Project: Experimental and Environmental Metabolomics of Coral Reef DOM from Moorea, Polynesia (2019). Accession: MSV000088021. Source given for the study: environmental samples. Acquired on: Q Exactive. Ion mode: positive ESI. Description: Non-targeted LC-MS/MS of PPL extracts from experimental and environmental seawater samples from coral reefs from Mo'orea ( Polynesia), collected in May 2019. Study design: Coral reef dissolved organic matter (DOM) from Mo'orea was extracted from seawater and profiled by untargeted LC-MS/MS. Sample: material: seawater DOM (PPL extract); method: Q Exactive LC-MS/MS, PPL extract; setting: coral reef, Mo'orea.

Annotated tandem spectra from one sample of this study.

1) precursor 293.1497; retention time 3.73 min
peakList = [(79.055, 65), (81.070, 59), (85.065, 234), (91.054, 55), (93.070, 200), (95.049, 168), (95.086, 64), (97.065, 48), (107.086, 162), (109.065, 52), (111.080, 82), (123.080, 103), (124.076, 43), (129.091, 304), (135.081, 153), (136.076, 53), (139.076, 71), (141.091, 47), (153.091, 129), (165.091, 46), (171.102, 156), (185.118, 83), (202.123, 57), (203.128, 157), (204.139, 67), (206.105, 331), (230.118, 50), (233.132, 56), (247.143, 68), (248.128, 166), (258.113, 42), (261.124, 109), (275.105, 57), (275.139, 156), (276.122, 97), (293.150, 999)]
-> Composition C15H21N2O4+; not identified further.
Fragment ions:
m/z 293.150 C15H21N2O4+ (precursor)
m/z 276.122 C15H18NO4+ loss of NH3
m/z 275.139 C15H19N2O3+ loss of H2O
m/z 261.124 C14H17N2O3+ loss of CH4O
m/z 258.113 C15H16NO3+ loss of H2O + NH3
m/z 248.128 C14H18NO3+ loss of CH3NO
m/z 247.143 C14H19N2O2+ loss of CH2O2
m/z 230.118 C14H16NO2+ loss of CH5NO2
m/z 206.105 C11H14N2O2+•
m/z 204.139 C13H18NO+ loss of C2H3NO3
m/z 202.123 C13H16NO+ loss of C2H5NO3
m/z 185.118 C10H17O3+
m/z 171.102 C9H15O3+
m/z 165.091 C10H13O2+
m/z 153.091 C9H13O2+
m/z 141.091 C8H13O2+
m/z 139.076 C8H11O2+
m/z 136.076 C8H10NO+
m/z 135.081 C9H11O+
m/z 129.091 C7H13O2+
m/z 124.076 C7H10NO+
m/z 123.080 C8H11O+
m/z 111.080 C7H11O+
m/z 109.065 C7H9O+
m/z 107.086 C8H11+
m/z 97.065 C6H9O+
m/z 95.086 C7H11+
m/z 95.049 C6H7O+
m/z 93.070 C7H9+
m/z 91.054 C7H7+
m/z 85.065 C5H9O+
m/z 81.070 C6H9+
m/z 79.055 C6H7+

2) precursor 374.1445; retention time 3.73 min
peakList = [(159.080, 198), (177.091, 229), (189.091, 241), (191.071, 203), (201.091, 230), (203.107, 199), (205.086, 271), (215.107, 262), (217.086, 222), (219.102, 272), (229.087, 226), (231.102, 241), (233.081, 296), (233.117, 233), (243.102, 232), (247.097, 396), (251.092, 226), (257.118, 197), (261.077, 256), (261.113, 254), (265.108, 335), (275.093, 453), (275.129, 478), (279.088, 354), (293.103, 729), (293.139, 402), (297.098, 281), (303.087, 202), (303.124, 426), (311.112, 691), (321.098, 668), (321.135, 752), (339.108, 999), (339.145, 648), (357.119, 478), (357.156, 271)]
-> C16H24NO9+; most likely C16H20O9 as [M+NH4]+. No structure assigned.
Fragment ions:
m/z 357.119 C16H21O9+ loss of NH3
m/z 339.108 C16H19O8+ loss of H2O + NH3
m/z 321.098 C16H17O7+ loss of 2 H2O + NH3
m/z 311.112 C15H19O7+ loss of CH5NO2
m/z 303.087 C16H15O6+ loss of H9NO3
m/z 297.098 C14H17O7+ loss of C2H7NO2
m/z 293.103 C15H17O6+ loss of CH7NO3
m/z 279.088 C14H15O6+ loss of C2H9NO3
m/z 275.093 C15H15O5+ loss of CH9NO4
m/z 265.108 C14H17O5+
m/z 261.113 C15H17O4+
m/z 261.077 C14H13O5+
m/z 251.092 C13H15O5+
m/z 247.097 C14H15O4+
m/z 243.102 C15H15O3+
m/z 233.117 C14H17O3+
m/z 233.081 C13H13O4+
m/z 231.102 C14H15O3+
m/z 229.087 C14H13O3+
m/z 219.102 C13H15O3+
m/z 217.086 C13H13O3+
m/z 215.107 C14H15O2+
m/z 205.086 C12H13O3+
m/z 203.107 C13H15O2+
m/z 201.091 C13H13O2+
m/z 191.071 C11H11O3+
m/z 189.091 C12H13O2+
m/z 177.091 C11H13O2+
m/z 159.080 C11H11O+

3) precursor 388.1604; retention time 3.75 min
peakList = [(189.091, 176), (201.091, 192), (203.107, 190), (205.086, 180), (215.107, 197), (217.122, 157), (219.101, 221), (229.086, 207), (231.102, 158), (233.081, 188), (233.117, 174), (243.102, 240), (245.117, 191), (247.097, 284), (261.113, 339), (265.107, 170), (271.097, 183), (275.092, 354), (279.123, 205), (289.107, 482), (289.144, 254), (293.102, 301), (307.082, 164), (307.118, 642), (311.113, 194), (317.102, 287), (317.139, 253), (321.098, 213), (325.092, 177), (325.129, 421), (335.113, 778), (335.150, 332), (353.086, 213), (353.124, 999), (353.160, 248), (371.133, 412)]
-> C17H26NO9+; most likely C17H22O9 as [M+NH4]+. No structure assigned. Class: Prenol lipids.
Fragment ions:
m/z 371.133 C17H23O9+ loss of NH3
m/z 353.124 C17H21O8+ loss of H2O + NH3
m/z 335.113 C17H19O7+ loss of 2 H2O + NH3
m/z 325.129 C16H21O7+ loss of CH5NO2
m/z 325.092 C15H17O8+ loss of C2H9NO
m/z 321.098 C16H17O7+ loss of CH9NO2
m/z 317.102 C17H17O6+ loss of H9NO3
m/z 311.113 C15H19O7+ loss of C2H7NO2
m/z 307.118 C16H19O6+ loss of CH7NO3
m/z 307.082 C15H15O7+ loss of C2H11NO2
m/z 293.102 C15H17O6+ loss of C2H9NO3
m/z 289.107 C16H17O5+ loss of CH9NO4
m/z 279.123 C15H19O5+
m/z 275.092 C15H15O5+
m/z 271.097 C16H15O4+
m/z 265.107 C14H17O5+
m/z 261.113 C15H17O4+
m/z 247.097 C14H15O4+
m/z 245.117 C15H17O3+
m/z 243.102 C15H15O3+
m/z 233.117 C14H17O3+
m/z 231.102 C14H15O3+
m/z 229.086 C14H13O3+
m/z 219.101 C13H15O3+
m/z 217.122 C14H17O2+
m/z 215.107 C14H15O2+
m/z 205.086 C12H13O3+
m/z 203.107 C13H15O2+
m/z 201.091 C13H13O2+
m/z 189.091 C12H13O2+

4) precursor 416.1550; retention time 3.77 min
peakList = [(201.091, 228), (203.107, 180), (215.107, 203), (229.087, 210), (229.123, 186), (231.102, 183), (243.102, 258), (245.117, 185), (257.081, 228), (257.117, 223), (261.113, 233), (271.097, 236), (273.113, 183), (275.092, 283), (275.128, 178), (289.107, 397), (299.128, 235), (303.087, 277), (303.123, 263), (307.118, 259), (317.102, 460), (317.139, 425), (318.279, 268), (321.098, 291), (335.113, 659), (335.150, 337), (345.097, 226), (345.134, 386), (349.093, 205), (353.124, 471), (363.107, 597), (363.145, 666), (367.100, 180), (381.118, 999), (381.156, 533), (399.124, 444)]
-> C18H26NO10+; most likely C18H22O10 as [M+NH4]+. No structure assigned.
Fragment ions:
m/z 381.118 C18H21O9+ loss of H2O + NH3
m/z 363.107 C18H19O8+ loss of 2 H2O + NH3
m/z 353.124 C17H21O8+ loss of CH5NO2
m/z 349.093 C17H17O8+ loss of CH9NO2
m/z 345.097 C18H17O7+ loss of H9NO3
m/z 335.113 C17H19O7+ loss of CH7NO3
m/z 321.098 C16H17O7+ loss of C2H9NO3
m/z 317.102 C17H17O6+ loss of CH9NO4
m/z 307.118 C16H19O6+
m/z 303.123 C17H19O5+
m/z 303.087 C16H15O6+
m/z 289.107 C16H17O5+
m/z 275.128 C16H19O4+
m/z 275.092 C15H15O5+
m/z 273.113 C16H17O4+
m/z 271.097 C16H15O4+
m/z 261.113 C15H17O4+
m/z 257.117 C16H17O3+
m/z 257.081 C15H13O4+
m/z 245.117 C15H17O3+
m/z 243.102 C15H15O3+
m/z 231.102 C14H15O3+
m/z 229.123 C15H17O2+
m/z 215.107 C14H15O2+
m/z 203.107 C13H15O2+
m/z 201.091 C13H13O2+

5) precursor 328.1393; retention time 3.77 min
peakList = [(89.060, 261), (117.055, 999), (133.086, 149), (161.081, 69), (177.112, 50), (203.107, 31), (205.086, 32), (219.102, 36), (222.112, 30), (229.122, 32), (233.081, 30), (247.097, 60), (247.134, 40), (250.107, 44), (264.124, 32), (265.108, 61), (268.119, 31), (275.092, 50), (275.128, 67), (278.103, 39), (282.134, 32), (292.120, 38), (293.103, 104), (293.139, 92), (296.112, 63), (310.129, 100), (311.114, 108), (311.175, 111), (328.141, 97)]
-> Composition C15H22NO7+; not identified further.
Fragment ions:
m/z 328.141 C15H22NO7+ (precursor)
m/z 310.129 C15H20NO6+ loss of H2O
m/z 296.112 C14H18NO6+ loss of CH4O
m/z 293.103 C15H17O6+ loss of H2O + NH3
m/z 275.092 C15H15O5+ loss of 2 H2O + NH3
m/z 265.108 C14H17O5+ loss of CH5NO2
m/z 250.107 C13H16NO4+ loss of C2H6O3
m/z 247.097 C14H15O4+ loss of CH7NO3
m/z 177.112 C8H17O4+
m/z 161.081 C7H13O4+
m/z 133.086 C6H13O3+
m/z 117.055 C5H9O3+
m/z 89.060 C4H9O2+

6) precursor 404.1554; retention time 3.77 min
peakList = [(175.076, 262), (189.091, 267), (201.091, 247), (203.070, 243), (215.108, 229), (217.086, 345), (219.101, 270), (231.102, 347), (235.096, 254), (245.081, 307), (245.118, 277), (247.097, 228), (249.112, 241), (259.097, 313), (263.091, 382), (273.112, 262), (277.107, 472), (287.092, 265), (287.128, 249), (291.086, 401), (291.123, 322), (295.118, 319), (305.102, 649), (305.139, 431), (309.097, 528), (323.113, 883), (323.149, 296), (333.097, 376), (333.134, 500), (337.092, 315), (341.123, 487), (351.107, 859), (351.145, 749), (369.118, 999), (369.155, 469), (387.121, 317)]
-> C17H26NO10+; most likely C17H22O10 as [M+NH4]+. No structure assigned.
Fragment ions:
m/z 369.118 C17H21O9+ loss of H2O + NH3
m/z 351.107 C17H19O8+ loss of 2 H2O + NH3
m/z 341.123 C16H21O8+ loss of CH5NO2
m/z 337.092 C16H17O8+ loss of CH9NO2
m/z 333.097 C17H17O7+ loss of H9NO3
m/z 323.113 C16H19O7+ loss of CH7NO3
m/z 309.097 C15H17O7+ loss of C2H9NO3
m/z 305.102 C16H17O6+ loss of CH9NO4
m/z 295.118 C15H19O6+
m/z 291.123 C16H19O5+
m/z 291.086 C15H15O6+
m/z 287.092 C16H15O5+
m/z 277.107 C15H17O5+
m/z 273.112 C16H17O4+
m/z 263.091 C14H15O5+
m/z 259.097 C15H15O4+
m/z 249.112 C14H17O4+
m/z 247.097 C14H15O4+
m/z 245.118 C15H17O3+
m/z 245.081 C14H13O4+
m/z 235.096 C13H15O4+
m/z 231.102 C14H15O3+
m/z 219.101 C13H15O3+
m/z 217.086 C13H13O3+
m/z 215.108 C14H15O2+
m/z 203.070 C12H11O3+
m/z 201.091 C13H13O2+
m/z 189.091 C12H13O2+
m/z 175.076 C11H11O2+

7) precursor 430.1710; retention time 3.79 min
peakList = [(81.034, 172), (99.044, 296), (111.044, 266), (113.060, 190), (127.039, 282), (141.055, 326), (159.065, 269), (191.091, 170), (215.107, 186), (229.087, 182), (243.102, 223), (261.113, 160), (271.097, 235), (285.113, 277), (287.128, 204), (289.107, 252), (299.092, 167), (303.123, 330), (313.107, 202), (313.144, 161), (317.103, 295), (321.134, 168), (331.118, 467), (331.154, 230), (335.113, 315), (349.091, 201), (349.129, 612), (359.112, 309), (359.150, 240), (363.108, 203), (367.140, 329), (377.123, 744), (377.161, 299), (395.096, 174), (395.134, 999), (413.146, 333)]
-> C19H28NO10+; most likely C19H24O10 as [M+NH4]+. No structure assigned.
Fragment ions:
m/z 395.134 C19H23O9+ loss of H2O + NH3
m/z 377.123 C19H21O8+ loss of 2 H2O + NH3
m/z 367.140 C18H23O8+ loss of CH5NO2
m/z 363.108 C18H19O8+ loss of CH9NO2
m/z 359.112 C19H19O7+ loss of H9NO3
m/z 349.129 C18H21O7+ loss of CH7NO3
m/z 349.091 C17H17O8+ loss of C2H11NO2
m/z 335.113 C17H19O7+ loss of C2H9NO3
m/z 331.118 C18H19O6+ loss of CH9NO4
m/z 321.134 C17H21O6+
m/z 317.103 C17H17O6+
m/z 313.107 C18H17O5+
m/z 303.123 C17H19O5+
m/z 299.092 C17H15O5+
m/z 289.107 C16H17O5+
m/z 287.128 C17H19O4+
m/z 285.113 C17H17O4+
m/z 271.097 C16H15O4+
m/z 261.113 C15H17O4+
m/z 229.087 C14H13O3+
m/z 215.107 C14H15O2+
m/z 191.091 C8H15O5+
m/z 159.065 C7H11O4+
m/z 141.055 C7H9O3+
m/z 127.039 C6H7O3+
m/z 113.060 C6H9O2+
m/z 111.044 C6H7O2+
m/z 99.044 C5H7O2+
m/z 81.034 C5H5O+

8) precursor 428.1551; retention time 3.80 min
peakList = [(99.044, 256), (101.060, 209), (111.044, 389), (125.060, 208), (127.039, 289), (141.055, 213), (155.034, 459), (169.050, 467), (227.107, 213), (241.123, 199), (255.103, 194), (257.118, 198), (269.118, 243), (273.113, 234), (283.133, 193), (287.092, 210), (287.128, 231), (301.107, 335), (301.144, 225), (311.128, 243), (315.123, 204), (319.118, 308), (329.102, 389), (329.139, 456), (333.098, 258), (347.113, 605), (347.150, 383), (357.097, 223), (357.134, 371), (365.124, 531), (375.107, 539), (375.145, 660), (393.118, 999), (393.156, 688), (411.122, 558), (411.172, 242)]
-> C19H26NO10+; most likely C19H22O10 as [M+NH4]+. No structure assigned.
Fragment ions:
m/z 393.118 C19H21O9+ loss of H2O + NH3
m/z 375.107 C19H19O8+ loss of 2 H2O + NH3
m/z 365.124 C18H21O8+ loss of CH5NO2
m/z 357.097 C19H17O7+ loss of H9NO3
m/z 347.113 C18H19O7+ loss of CH7NO3
m/z 333.098 C17H17O7+ loss of C2H9NO3
m/z 329.102 C18H17O6+ loss of CH9NO4
m/z 319.118 C17H19O6+
m/z 315.123 C18H19O5+
m/z 301.144 C18H21O4+
m/z 301.107 C17H17O5+
m/z 287.128 C17H19O4+
m/z 287.092 C16H15O5+
m/z 283.133 C18H19O3+
m/z 273.113 C16H17O4+
m/z 269.118 C17H17O3+
m/z 257.118 C16H17O3+
m/z 241.123 C16H17O2+
m/z 227.107 C15H15O2+
m/z 169.050 C8H9O4+
m/z 155.034 C7H7O4+
m/z 141.055 C7H9O3+
m/z 127.039 C6H7O3+
m/z 125.060 C7H9O2+
m/z 111.044 C6H7O2+
m/z 101.060 C5H9O2+
m/z 99.044 C5H7O2+

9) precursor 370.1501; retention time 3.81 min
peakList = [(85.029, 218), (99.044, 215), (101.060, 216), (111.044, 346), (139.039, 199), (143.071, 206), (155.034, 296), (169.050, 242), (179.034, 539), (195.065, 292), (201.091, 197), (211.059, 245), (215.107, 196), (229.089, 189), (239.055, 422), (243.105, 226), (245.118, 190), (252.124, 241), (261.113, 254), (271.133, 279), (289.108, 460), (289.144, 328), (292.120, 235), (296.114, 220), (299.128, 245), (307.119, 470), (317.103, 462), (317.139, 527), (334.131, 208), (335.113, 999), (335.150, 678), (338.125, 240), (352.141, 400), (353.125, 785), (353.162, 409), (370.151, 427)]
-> Composition C17H24NO8+; not identified further.
Fragment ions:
m/z 370.151 C17H24NO8+ (precursor)
m/z 338.125 C16H20NO7+ loss of CH4O
m/z 335.113 C17H19O7+ loss of H2O + NH3
m/z 317.103 C17H17O6+ loss of 2 H2O + NH3
m/z 307.119 C16H19O6+ loss of CH5NO2
m/z 296.114 C14H18NO6+ loss of C3H6O2
m/z 289.108 C16H17O5+ loss of CH7NO3
m/z 261.113 C15H17O4+
m/z 252.124 C13H18NO4+
m/z 245.118 C15H17O3+
m/z 239.055 C11H11O6+
m/z 215.107 C14H15O2+
m/z 211.059 C10H11O5+
m/z 201.091 C13H13O2+
m/z 195.065 C10H11O4+
m/z 179.034 C9H7O4+
m/z 169.050 C8H9O4+
m/z 155.034 C7H7O4+
m/z 143.071 C7H11O3+
m/z 139.039 C7H7O3+
m/z 111.044 C6H7O2+
m/z 101.060 C5H9O2+
m/z 99.044 C5H7O2+
m/z 85.029 C4H5O2+

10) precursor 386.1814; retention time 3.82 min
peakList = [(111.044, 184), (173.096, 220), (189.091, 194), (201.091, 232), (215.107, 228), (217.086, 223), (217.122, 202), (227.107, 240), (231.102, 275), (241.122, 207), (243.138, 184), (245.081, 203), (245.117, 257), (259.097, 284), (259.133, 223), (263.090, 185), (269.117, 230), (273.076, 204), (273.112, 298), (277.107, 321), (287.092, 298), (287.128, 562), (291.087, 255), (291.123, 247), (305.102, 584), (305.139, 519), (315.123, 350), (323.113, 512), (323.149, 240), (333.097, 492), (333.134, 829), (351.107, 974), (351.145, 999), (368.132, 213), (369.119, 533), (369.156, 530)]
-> C18H28NO8+; most likely C18H24O8 as [M+NH4]+. No structure assigned.
Fragment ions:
m/z 369.156 C18H25O8+ loss of NH3
m/z 351.145 C18H23O7+ loss of H2O + NH3
m/z 333.134 C18H21O6+ loss of 2 H2O + NH3
m/z 323.149 C17H23O6+ loss of CH5NO2
m/z 323.113 C16H19O7+ loss of C2H9NO
m/z 315.123 C18H19O5+ loss of H9NO3
m/z 305.139 C17H21O5+ loss of CH7NO3
m/z 305.102 C16H17O6+ loss of C2H11NO2
m/z 291.123 C16H19O5+ loss of C2H9NO3
m/z 291.087 C15H15O6+ loss of C3H13NO2
m/z 287.128 C17H19O4+ loss of CH9NO4
m/z 287.092 C16H15O5+ loss of C2H13NO3
m/z 277.107 C15H17O5+
m/z 273.112 C16H17O4+
m/z 273.076 C15H13O5+
m/z 269.117 C17H17O3+
m/z 259.133 C16H19O3+
m/z 259.097 C15H15O4+
m/z 245.117 C15H17O3+
m/z 243.138 C16H19O2+
m/z 241.122 C16H17O2+
m/z 227.107 C15H15O2+
m/z 217.122 C14H17O2+
m/z 201.091 C13H13O2+
m/z 189.091 C12H13O2+
m/z 173.096 C12H13O+
m/z 111.044 C6H7O2+

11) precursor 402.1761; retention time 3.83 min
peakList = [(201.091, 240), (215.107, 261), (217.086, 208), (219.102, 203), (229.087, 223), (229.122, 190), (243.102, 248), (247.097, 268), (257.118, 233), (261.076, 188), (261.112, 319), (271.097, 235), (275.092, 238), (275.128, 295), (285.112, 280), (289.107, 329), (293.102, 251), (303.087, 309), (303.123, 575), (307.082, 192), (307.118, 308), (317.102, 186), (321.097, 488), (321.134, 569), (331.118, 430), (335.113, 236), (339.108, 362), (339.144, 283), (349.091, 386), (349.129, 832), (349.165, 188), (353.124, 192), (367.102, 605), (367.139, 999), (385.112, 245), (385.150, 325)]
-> C18H28NO9+; most likely C18H24O9 as [M+NH4]+. No structure assigned.
Fragment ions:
m/z 385.150 C18H25O9+ loss of NH3
m/z 367.139 C18H23O8+ loss of H2O + NH3
m/z 353.124 C17H21O8+ loss of CH7NO
m/z 349.129 C18H21O7+ loss of 2 H2O + NH3
m/z 339.144 C17H23O7+ loss of CH5NO2
m/z 339.108 C16H19O8+ loss of C2H9NO
m/z 335.113 C17H19O7+ loss of CH9NO2
m/z 331.118 C18H19O6+ loss of H9NO3
m/z 321.134 C17H21O6+ loss of CH7NO3
m/z 321.097 C16H17O7+ loss of C2H11NO2
m/z 317.102 C17H17O6+ loss of CH11NO3
m/z 307.118 C16H19O6+ loss of C2H9NO3
m/z 307.082 C15H15O7+ loss of C3H13NO2
m/z 303.123 C17H19O5+ loss of CH9NO4
m/z 303.087 C16H15O6+ loss of C2H13NO3
m/z 293.102 C15H17O6+
m/z 289.107 C16H17O5+
m/z 285.112 C17H17O4+
m/z 275.128 C16H19O4+
m/z 275.092 C15H15O5+
m/z 271.097 C16H15O4+
m/z 261.112 C15H17O4+
m/z 257.118 C16H17O3+
m/z 243.102 C15H15O3+
m/z 229.122 C15H17O2+
m/z 219.102 C13H15O3+
m/z 217.086 C13H13O3+
m/z 215.107 C14H15O2+
m/z 201.091 C13H13O2+

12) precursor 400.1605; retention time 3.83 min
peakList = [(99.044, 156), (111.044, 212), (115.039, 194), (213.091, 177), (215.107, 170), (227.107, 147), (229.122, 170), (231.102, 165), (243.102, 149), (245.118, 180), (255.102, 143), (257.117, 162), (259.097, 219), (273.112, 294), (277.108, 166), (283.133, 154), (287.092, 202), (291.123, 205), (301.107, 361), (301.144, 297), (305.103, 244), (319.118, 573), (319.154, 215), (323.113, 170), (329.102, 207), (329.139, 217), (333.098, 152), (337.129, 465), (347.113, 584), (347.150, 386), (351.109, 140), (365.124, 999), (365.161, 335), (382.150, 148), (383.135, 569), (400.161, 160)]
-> Composition C18H26NO9+; not identified further.
Fragment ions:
m/z 400.161 C18H26NO9+ (precursor)
m/z 383.135 C18H23O9+ loss of NH3
m/z 382.150 C18H24NO8+ loss of H2O
m/z 365.124 C18H21O8+ loss of H2O + NH3
m/z 347.113 C18H19O7+ loss of 2 H2O + NH3
m/z 337.129 C17H21O7+ loss of CH5NO2
m/z 333.098 C17H17O7+ loss of CH9NO2
m/z 329.102 C18H17O6+ loss of H9NO3
m/z 323.113 C16H19O7+ loss of C2H7NO2
m/z 319.118 C17H19O6+ loss of CH7NO3
m/z 305.103 C16H17O6+ loss of C2H9NO3
m/z 301.107 C17H17O5+ loss of CH9NO4
m/z 291.123 C16H19O5+
m/z 287.092 C16H15O5+
m/z 277.108 C15H17O5+
m/z 273.112 C16H17O4+
m/z 259.097 C15H15O4+
m/z 257.117 C16H17O3+
m/z 255.102 C16H15O3+
m/z 245.118 C15H17O3+
m/z 243.102 C15H15O3+
m/z 231.102 C14H15O3+
m/z 229.122 C15H17O2+
m/z 227.107 C15H15O2+
m/z 215.107 C14H15O2+
m/z 213.091 C14H13O2+
m/z 115.039 C5H7O3+
m/z 111.044 C6H7O2+
m/z 99.044 C5H7O2+

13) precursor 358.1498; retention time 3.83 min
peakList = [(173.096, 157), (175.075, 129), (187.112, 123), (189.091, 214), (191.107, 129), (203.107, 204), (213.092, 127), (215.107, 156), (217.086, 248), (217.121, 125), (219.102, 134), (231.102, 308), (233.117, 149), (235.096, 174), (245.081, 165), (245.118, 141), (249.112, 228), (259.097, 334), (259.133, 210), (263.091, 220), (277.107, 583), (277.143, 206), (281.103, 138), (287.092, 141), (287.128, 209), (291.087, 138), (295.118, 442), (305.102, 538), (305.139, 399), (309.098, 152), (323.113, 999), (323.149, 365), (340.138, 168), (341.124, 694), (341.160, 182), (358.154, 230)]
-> Composition C16H24NO8+; not identified further.
Fragment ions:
m/z 358.154 C16H24NO8+ (precursor)
m/z 341.124 C16H21O8+ loss of NH3
m/z 340.138 C16H22NO7+ loss of H2O
m/z 323.113 C16H19O7+ loss of H2O + NH3
m/z 309.098 C15H17O7+ loss of CH7NO
m/z 305.102 C16H17O6+ loss of 2 H2O + NH3
m/z 295.118 C15H19O6+ loss of CH5NO2
m/z 291.087 C15H15O6+ loss of CH9NO2
m/z 287.092 C16H15O5+ loss of H9NO3
m/z 281.103 C14H17O6+ loss of C2H7NO2
m/z 277.107 C15H17O5+ loss of CH7NO3
m/z 263.091 C14H15O5+ loss of C2H9NO3
m/z 259.097 C15H15O4+ loss of CH9NO4
m/z 249.112 C14H17O4+
m/z 245.118 C15H17O3+
m/z 245.081 C14H13O4+
m/z 235.096 C13H15O4+
m/z 233.117 C14H17O3+
m/z 231.102 C14H15O3+
m/z 219.102 C13H15O3+
m/z 217.086 C13H13O3+
m/z 215.107 C14H15O2+
m/z 213.092 C14H13O2+
m/z 203.107 C13H15O2+
m/z 191.107 C12H15O2+
m/z 189.091 C12H13O2+
m/z 187.112 C13H15O+
m/z 175.075 C11H11O2+
m/z 173.096 C12H13O+

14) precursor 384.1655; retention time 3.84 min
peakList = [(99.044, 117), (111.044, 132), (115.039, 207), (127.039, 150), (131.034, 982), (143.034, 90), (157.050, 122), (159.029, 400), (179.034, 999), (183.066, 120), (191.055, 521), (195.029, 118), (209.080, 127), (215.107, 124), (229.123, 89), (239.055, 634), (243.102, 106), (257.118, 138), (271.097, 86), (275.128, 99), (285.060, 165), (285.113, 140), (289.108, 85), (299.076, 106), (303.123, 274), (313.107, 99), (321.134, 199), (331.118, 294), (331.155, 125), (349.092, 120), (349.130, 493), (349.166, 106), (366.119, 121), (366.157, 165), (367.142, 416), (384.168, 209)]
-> Composition C18H26NO8+; not identified further.
Fragment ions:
m/z 384.168 C18H26NO8+ (precursor)
m/z 331.118 C18H19O6+ loss of 2 H2O + NH3
m/z 321.134 C17H21O6+ loss of CH5NO2
m/z 313.107 C18H17O5+ loss of H9NO3
m/z 303.123 C17H19O5+ loss of CH7NO3
m/z 299.076 C13H15O8+ loss of C5H11N
m/z 289.108 C16H17O5+ loss of C2H9NO3
m/z 285.113 C17H17O4+ loss of CH9NO4
m/z 285.060 C12H13O8+ loss of C6H13N
m/z 275.128 C16H19O4+
m/z 271.097 C16H15O4+
m/z 257.118 C16H17O3+
m/z 243.102 C15H15O3+
m/z 239.055 C11H11O6+
m/z 229.123 C15H17O2+
m/z 215.107 C14H15O2+
m/z 209.080 C11H13O4+
m/z 195.029 C9H7O5+
m/z 191.055 C7H11O6+
m/z 183.066 C9H11O4+
m/z 179.034 C9H7O4+
m/z 159.029 C6H7O5+
m/z 157.050 C7H9O4+
m/z 143.034 C6H7O4+
m/z 131.034 C5H7O4+
m/z 127.039 C6H7O3+
m/z 115.039 C5H7O3+
m/z 111.044 C6H7O2+
m/z 99.044 C5H7O2+

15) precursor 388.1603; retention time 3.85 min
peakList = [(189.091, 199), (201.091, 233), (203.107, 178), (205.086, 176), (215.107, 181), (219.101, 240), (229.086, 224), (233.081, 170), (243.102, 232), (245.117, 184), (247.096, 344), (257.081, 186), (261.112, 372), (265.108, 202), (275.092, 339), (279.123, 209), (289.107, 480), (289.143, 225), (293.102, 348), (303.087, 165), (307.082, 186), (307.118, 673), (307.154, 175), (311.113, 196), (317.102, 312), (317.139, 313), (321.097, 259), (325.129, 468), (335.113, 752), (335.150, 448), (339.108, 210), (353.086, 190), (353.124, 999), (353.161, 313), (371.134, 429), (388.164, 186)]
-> C17H26NO9+; most likely C17H22O9 as [M+NH4]+. No structure assigned. Class: Prenol lipids.
Fragment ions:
m/z 388.164 C17H26NO9+ (precursor)
m/z 371.134 C17H23O9+ loss of NH3
m/z 353.124 C17H21O8+ loss of H2O + NH3
m/z 339.108 C16H19O8+ loss of CH7NO
m/z 335.113 C17H19O7+ loss of 2 H2O + NH3
m/z 325.129 C16H21O7+ loss of CH5NO2
m/z 321.097 C16H17O7+ loss of CH9NO2
m/z 317.102 C17H17O6+ loss of H9NO3
m/z 311.113 C15H19O7+ loss of C2H7NO2
m/z 307.118 C16H19O6+ loss of CH7NO3
m/z 307.082 C15H15O7+ loss of C2H11NO2
m/z 303.087 C16H15O6+ loss of CH11NO3
m/z 293.102 C15H17O6+ loss of C2H9NO3
m/z 289.107 C16H17O5+ loss of CH9NO4
m/z 279.123 C15H19O5+
m/z 275.092 C15H15O5+
m/z 265.108 C14H17O5+
m/z 261.112 C15H17O4+
m/z 257.081 C15H13O4+
m/z 247.096 C14H15O4+
m/z 245.117 C15H17O3+
m/z 243.102 C15H15O3+
m/z 229.086 C14H13O3+
m/z 219.101 C13H15O3+
m/z 215.107 C14H15O2+
m/z 205.086 C12H13O3+
m/z 203.107 C13H15O2+
m/z 201.091 C13H13O2+
m/z 189.091 C12H13O2+

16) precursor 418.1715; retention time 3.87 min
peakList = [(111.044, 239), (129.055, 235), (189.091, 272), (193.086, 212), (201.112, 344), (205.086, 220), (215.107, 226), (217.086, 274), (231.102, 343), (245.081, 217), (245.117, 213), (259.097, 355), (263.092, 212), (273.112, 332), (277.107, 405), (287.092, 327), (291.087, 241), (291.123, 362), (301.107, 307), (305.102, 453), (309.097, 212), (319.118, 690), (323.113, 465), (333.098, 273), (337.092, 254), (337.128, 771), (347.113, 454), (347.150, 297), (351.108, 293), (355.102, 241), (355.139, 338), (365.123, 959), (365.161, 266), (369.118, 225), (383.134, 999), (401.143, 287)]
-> C18H28NO10+; most likely C18H24O10 as [M+NH4]+. No structure assigned.
Fragment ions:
m/z 383.134 C18H23O9+ loss of H2O + NH3
m/z 369.118 C17H21O9+ loss of CH7NO
m/z 365.123 C18H21O8+ loss of 2 H2O + NH3
m/z 355.139 C17H23O8+ loss of CH5NO2
m/z 355.102 C16H19O9+ loss of C2H9NO
m/z 351.108 C17H19O8+ loss of CH9NO2
m/z 347.113 C18H19O7+ loss of H9NO3
m/z 337.128 C17H21O7+ loss of CH7NO3
m/z 337.092 C16H17O8+ loss of C2H11NO2
m/z 333.098 C17H17O7+ loss of CH11NO3
m/z 323.113 C16H19O7+ loss of C2H9NO3
m/z 319.118 C17H19O6+ loss of CH9NO4
m/z 309.097 C15H17O7+
m/z 305.102 C16H17O6+
m/z 301.107 C17H17O5+
m/z 291.123 C16H19O5+
m/z 291.087 C15H15O6+
m/z 287.092 C16H15O5+
m/z 277.107 C15H17O5+
m/z 273.112 C16H17O4+
m/z 259.097 C15H15O4+
m/z 245.117 C15H17O3+
m/z 217.086 C13H13O3+
m/z 215.107 C14H15O2+
m/z 205.086 C12H13O3+
m/z 201.112 C10H17O4+
m/z 193.086 C11H13O3+
m/z 189.091 C12H13O2+
m/z 129.055 C6H9O3+
m/z 111.044 C6H7O2+

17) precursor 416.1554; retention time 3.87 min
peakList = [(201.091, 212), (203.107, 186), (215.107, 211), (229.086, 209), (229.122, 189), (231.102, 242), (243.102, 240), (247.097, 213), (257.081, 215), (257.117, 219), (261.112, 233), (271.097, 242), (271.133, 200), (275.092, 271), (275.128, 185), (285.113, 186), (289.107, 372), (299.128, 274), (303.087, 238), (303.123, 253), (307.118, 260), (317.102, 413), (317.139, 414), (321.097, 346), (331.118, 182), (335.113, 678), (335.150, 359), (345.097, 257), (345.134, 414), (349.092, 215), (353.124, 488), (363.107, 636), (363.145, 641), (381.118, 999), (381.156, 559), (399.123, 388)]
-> C18H26NO10+; most likely C18H22O10 as [M+NH4]+. No structure assigned.
Fragment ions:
m/z 381.118 C18H21O9+ loss of H2O + NH3
m/z 363.107 C18H19O8+ loss of 2 H2O + NH3
m/z 353.124 C17H21O8+ loss of CH5NO2
m/z 349.092 C17H17O8+ loss of CH9NO2
m/z 345.097 C18H17O7+ loss of H9NO3
m/z 335.113 C17H19O7+ loss of CH7NO3
m/z 321.097 C16H17O7+ loss of C2H9NO3
m/z 317.102 C17H17O6+ loss of CH9NO4
m/z 307.118 C16H19O6+
m/z 303.123 C17H19O5+
m/z 303.087 C16H15O6+
m/z 289.107 C16H17O5+
m/z 285.113 C17H17O4+
m/z 275.128 C16H19O4+
m/z 275.092 C15H15O5+
m/z 271.133 C17H19O3+
m/z 271.097 C16H15O4+
m/z 261.112 C15H17O4+
m/z 257.117 C16H17O3+
m/z 257.081 C15H13O4+
m/z 247.097 C14H15O4+
m/z 243.102 C15H15O3+
m/z 231.102 C14H15O3+
m/z 229.122 C15H17O2+
m/z 215.107 C14H15O2+
m/z 203.107 C13H15O2+
m/z 201.091 C13H13O2+

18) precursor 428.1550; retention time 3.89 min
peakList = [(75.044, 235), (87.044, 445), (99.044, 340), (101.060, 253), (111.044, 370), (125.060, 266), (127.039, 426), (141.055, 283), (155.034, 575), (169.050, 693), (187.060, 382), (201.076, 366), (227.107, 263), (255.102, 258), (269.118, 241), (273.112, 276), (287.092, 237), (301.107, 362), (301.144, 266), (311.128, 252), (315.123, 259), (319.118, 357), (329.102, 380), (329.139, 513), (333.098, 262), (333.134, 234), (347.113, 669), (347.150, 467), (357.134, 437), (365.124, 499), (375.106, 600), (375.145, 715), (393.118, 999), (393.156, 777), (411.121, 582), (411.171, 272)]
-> C19H26NO10+; most likely C19H22O10 as [M+NH4]+. No structure assigned.
Fragment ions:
m/z 393.118 C19H21O9+ loss of H2O + NH3
m/z 365.124 C18H21O8+ loss of CH5NO2
m/z 347.113 C18H19O7+ loss of CH7NO3
m/z 333.134 C18H21O6+ loss of CH5NO4
m/z 333.098 C17H17O7+ loss of C2H9NO3
m/z 329.102 C18H17O6+ loss of CH9NO4
m/z 319.118 C17H19O6+
m/z 315.123 C18H19O5+
m/z 301.144 C18H21O4+
m/z 301.107 C17H17O5+
m/z 287.092 C16H15O5+
m/z 273.112 C16H17O4+
m/z 269.118 C17H17O3+
m/z 255.102 C16H15O3+
m/z 227.107 C15H15O2+
m/z 201.076 C9H13O5+
m/z 187.060 C8H11O5+
m/z 169.050 C8H9O4+
m/z 155.034 C7H7O4+
m/z 141.055 C7H9O3+
m/z 127.039 C6H7O3+
m/z 125.060 C7H9O2+
m/z 111.044 C6H7O2+
m/z 101.060 C5H9O2+
m/z 99.044 C5H7O2+
m/z 87.044 C4H7O2+
m/z 75.044 C3H7O2+
